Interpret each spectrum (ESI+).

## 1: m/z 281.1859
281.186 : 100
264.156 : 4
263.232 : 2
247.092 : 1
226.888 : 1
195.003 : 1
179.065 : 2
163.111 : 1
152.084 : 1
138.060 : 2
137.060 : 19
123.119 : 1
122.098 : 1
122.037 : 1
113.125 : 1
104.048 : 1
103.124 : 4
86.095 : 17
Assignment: C15H25N2O3+; most likely C15H24N2O3 as [M+H]+. No structure assigned. Confidence 0.95. Elutes at 1.3 min.
Peaks: 86.095 = C5H12N+; 137.060 = C8H9O2+; 163.111 = C11H15O+; 281.186 = precursor

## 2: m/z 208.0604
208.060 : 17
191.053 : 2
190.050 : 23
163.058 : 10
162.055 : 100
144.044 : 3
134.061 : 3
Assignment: Composition C10H10NO4+; not identified further. Confidence 1.00. Elutes at 1.5 min.
Peaks: 162.055 = C9H8NO2+; 190.050 = C10H8NO3+; 208.060 = precursor

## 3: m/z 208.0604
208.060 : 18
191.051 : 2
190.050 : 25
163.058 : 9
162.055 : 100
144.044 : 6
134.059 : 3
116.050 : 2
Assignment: Composition C10H10NO4+; not identified further. Confidence 1.00. Elutes at 1.5 min.
Peaks: 144.044 = C9H6NO+; 162.055 = C9H8NO2+; 190.050 = C10H8NO3+; 208.060 = precursor

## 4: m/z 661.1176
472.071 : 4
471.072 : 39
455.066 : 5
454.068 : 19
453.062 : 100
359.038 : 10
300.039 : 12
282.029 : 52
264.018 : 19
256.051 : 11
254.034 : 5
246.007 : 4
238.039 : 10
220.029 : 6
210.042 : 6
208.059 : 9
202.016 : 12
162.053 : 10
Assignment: Not annotated. Elutes at 1.6 min.

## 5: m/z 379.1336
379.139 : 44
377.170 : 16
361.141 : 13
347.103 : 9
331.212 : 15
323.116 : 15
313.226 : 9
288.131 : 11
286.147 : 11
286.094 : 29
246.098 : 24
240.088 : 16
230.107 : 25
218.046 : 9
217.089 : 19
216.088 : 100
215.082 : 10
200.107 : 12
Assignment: Unknown. Elutes at 1.9 min.

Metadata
Source: Homo sapiens
Mass spectrometer: impact
Time: day 2
Material: feces
Extract: ethanol-water (9:1)
Clinical group: healthy
Method: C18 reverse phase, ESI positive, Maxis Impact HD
Title: Malawi Legume Study
